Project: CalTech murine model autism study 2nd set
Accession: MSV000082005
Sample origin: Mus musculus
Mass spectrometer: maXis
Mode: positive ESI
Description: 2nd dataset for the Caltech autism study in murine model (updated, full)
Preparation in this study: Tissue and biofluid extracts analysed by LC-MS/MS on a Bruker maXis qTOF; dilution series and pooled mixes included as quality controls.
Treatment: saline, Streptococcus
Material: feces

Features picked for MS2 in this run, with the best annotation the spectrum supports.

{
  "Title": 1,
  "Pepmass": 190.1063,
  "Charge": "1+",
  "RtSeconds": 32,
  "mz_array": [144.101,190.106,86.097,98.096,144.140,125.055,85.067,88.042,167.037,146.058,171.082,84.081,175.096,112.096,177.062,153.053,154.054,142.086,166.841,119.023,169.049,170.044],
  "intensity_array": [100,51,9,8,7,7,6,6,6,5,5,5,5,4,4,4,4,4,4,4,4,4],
  "ion": ["C7H14NO2+ (CH2O2 lost)","C8H16NO4+ (precursor)","C5H12N+ (C3H4O4 lost)","C6H12N+ (C2H4O4 lost)","","","","","","","","C5H10N+ (C3H6O4 lost)","","","","","","C7H12NO2+ (CH4O2 lost)","","","",""]
}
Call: The ion is C8H16NO4+. Likely class: Carboxylic acids and derivatives.

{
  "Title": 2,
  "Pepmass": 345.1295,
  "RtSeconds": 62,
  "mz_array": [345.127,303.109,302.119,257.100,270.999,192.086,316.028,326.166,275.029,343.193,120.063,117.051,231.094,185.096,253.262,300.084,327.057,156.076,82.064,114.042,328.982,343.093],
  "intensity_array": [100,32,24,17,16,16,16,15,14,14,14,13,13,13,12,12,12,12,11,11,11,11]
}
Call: Unknown.

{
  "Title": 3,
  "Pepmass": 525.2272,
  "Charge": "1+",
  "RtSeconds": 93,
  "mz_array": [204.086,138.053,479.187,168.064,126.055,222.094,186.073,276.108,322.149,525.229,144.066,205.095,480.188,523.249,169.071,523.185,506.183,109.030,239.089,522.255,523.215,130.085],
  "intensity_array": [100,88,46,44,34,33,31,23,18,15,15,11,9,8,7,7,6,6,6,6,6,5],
  "ion": ["C8H14NO5+","","C19H31N2O12+ (C2H6O lost)","C8H10NO3+","C6H8NO2+","","","C11H18NO7+","C13H24NO8+","C21H37N2O13+ (precursor)","","C11H13N2O2+","","","C5H13O6+","","","","","","","C6H12NO2+"]
}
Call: The ion is C21H37N2O13+. Likely class: Organooxygen compounds.

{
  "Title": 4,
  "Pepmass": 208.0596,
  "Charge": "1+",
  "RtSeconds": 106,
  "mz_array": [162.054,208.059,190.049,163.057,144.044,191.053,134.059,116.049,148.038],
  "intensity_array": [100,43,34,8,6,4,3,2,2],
  "ion": ["C9H8NO2+ (CH2O2 lost)","C10H10NO4+ (precursor)","C10H8NO3+ (H2O lost)","","C9H6NO+ (CH2O2 + H2O lost)","","","",""]
}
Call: The ion is C10H10NO4+.

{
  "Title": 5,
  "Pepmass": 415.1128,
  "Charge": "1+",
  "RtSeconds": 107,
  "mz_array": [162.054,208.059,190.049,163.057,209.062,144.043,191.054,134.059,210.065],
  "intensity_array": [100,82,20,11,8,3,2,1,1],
  "ion": ["C9H8NO2+","C10H10NO4+","C10H8NO3+","","","","","",""]
}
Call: The ion is C20H19N2O8+.

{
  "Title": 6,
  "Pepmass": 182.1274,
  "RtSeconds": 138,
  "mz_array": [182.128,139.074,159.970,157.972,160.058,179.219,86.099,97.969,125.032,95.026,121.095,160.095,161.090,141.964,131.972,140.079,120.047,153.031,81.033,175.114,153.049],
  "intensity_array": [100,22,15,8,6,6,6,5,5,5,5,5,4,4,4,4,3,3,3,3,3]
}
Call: No annotation.

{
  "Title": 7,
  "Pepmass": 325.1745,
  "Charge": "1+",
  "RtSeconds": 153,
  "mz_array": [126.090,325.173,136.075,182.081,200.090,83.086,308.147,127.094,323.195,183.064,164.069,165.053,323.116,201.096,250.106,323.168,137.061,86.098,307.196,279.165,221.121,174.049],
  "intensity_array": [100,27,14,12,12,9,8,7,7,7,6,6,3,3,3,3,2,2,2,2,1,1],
  "ion": ["C7H12NO+ (C9H13NO4 lost)","C16H25N2O5+ (precursor)","C8H10NO+ (C8H15NO4 lost)","C9H12NO3+ (C7H13NO2 lost)","C9H14NO4+ (C7H11NO lost)","C6H11+","C16H22NO5+ (NH3 lost)","","","C9H11O4+ (C7H14N2O lost)","C9H10NO2+ (C7H15NO3 lost)","C9H9O3+ (C7H16N2O2 lost)","","","","","","","","","",""]
}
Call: Tentative composition C16H25N2O5+.

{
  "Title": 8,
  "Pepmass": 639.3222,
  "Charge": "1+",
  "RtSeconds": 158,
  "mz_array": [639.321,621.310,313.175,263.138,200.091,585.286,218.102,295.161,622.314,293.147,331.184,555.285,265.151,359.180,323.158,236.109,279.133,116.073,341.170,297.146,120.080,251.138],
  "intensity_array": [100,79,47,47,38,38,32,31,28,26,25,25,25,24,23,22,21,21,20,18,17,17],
  "ion": ["C37H46F3N2O2S+ (precursor)","C37H44F3N2OS+ (H2O lost)","","C12H21F2N2S+","C7H16F2NOS+","","C10H13F3N2+•","","","","","","C12H20F3N2O+","","","C13H18NOS+","","","","C17H23F2S+","C8H10N+","C11H21F2N2S+"]
}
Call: Best formula C37H45F3N2O2S as [M+H]+; not identified further.
